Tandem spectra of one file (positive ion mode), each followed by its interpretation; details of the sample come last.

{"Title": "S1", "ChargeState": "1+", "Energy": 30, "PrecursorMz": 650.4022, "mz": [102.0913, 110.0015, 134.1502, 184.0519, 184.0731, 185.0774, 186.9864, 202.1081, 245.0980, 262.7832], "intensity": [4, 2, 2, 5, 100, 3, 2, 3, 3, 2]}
Composition C32H61NO10P+; not identified further. Likely class: Glycerophospholipids. Estimated probability 0.95. RT 3.8 min.
Peak formulas, by exact mass: 184.0731: C5H15NO4P+

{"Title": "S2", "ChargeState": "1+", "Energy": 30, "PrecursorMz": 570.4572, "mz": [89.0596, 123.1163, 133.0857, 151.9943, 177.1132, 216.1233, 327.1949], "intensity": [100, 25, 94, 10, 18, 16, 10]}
C29H64NO9+; most likely C29H60O9 as [M+NH4]+. No structure assigned. Likely class: Organooxygen compounds. Estimated probability 0.92. RT 3.8 min.
Peak formulas, by exact mass: 89.0596: C4H9O2+; 123.1163: C9H15+; 133.0857: C6H13O3+; 216.1233: C10H18NO4+
Possible structures for C29H60O9 [M+NH4]+ (probability): 26% CCCCCCCCCCCC(C)OCCOCCOCCOCCOCCOCCOCCOCCO; 14% CCCCCCCCCCCCCOCCOCCOCCOCCOCCOCCOCCOCCO; 4% CCCCCCCCCCC(CC)OCCOCCOCCOCCOCCOCCOCCOCCO (in silico); 3% CCCCCCC(CCCCCC)OCCOCCOCCOCCOCCOCCOCCOCCO (in silico); 53% something else

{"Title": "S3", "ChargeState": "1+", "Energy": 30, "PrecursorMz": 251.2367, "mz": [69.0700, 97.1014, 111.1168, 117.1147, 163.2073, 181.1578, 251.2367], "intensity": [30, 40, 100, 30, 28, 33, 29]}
Composition C17H31O+; not identified further. Estimated probability 0.96. RT 3.8 min.
Peak formulas, by exact mass: 69.0700: C5H9+; 97.1014: C7H13+; 111.1168: C8H15+; 181.1578: C12H21O+ (loss of C5H10); 251.2367: C17H31O+ (precursor)

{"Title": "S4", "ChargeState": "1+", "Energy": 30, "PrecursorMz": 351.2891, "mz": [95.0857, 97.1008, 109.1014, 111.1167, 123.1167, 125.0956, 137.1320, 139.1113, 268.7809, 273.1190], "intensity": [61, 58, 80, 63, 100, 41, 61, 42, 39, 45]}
Composition C22H39O3+; not identified further. Estimated probability 1.00. RT 3.8 min.
Peak formulas, by exact mass: 95.0857: C7H11+; 97.1008: C7H13+; 109.1014: C8H13+; 111.1167: C8H15+; 123.1167: C9H15+; 125.0956: C8H13O+; 137.1320: C10H17+; 139.1113: C9H15O+

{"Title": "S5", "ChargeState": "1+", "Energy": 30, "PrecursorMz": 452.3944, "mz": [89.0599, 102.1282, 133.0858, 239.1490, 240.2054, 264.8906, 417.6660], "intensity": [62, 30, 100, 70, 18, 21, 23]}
Composition C24H54NO6+; not identified further. Likely class: Organooxygen compounds. Estimated probability 0.99. RT 3.8 min.
Peak formulas, by exact mass: 239.1490: C10H23O6+

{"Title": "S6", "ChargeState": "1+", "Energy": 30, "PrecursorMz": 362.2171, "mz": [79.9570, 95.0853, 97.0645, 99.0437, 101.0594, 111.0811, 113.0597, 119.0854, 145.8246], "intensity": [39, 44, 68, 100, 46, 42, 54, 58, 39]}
Composition C17H32NO7+; not identified further. Estimated probability 0.97. RT 3.9 min.
Peak formulas, by exact mass: 95.0853: C7H11+; 97.0645: C6H9O+; 99.0437: C5H7O2+; 101.0594: C5H9O2+; 111.0811: C7H11O+; 113.0597: C6H9O2+; 119.0854: C9H11+
Possible structures for C17H28O7 [M+NH4]+ (probability): 11% [6-oxo-6-(2-prop-2-enoyloxyethoxy)hexyl] 6-hydroxyhexanoate, C=CC(=O)OCCOC(=O)CCCCCOC(=O)CCCCCO; 4% C=CC(=O)OCCCOC(C1COC(C)(C)O1)C1COC(C)(C)O1; 85% something else

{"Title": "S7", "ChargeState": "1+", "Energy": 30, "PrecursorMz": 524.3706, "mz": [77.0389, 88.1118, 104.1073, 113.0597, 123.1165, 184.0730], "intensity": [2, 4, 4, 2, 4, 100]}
[M+H]+ of LPC 18:0, C26H54NO7P (rule-based lipid annotation). Branching and the place of the chain on the backbone are not determined. RT 3.9 min.
Peak formulas, by exact mass: 104.1073: C5H14NO+; 184.0730: C5H15NO4P+

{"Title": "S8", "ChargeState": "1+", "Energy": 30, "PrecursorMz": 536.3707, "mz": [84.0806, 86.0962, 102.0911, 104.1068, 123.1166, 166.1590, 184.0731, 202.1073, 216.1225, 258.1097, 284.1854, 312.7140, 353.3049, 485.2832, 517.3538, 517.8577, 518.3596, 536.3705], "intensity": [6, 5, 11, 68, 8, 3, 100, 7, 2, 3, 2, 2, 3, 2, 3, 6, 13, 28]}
LPC 19:1, C27H54NO7P, [M+H]+; lysophosphatidylcholine by its class-specific fragments. Double-bond position and branching are not determined. RT 3.9 min.
Peak formulas, by exact mass: 84.0806: C5H10N+; 86.0962: C5H12N+; 102.0911: C5H12NO+; 104.1068: C5H14NO+; 123.1166: C9H15+; 184.0731: C5H15NO4P+; 202.1073: C9H16NO4+; 518.3596: C27H53NO6P+ (loss of H2O); 536.3705: C27H55NO7P+ (precursor)

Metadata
Organism: Caenorhabditis elegans
Instrument: Thermo Orbitrap ID-X Tribrid
Medium: NGM plates with OP50, 51 mM NaCl
Time: day 1 adult
Genotype: wild type
Material: whole worms (day 1 adults)
Method: positive mode lipidomics, C18
Sample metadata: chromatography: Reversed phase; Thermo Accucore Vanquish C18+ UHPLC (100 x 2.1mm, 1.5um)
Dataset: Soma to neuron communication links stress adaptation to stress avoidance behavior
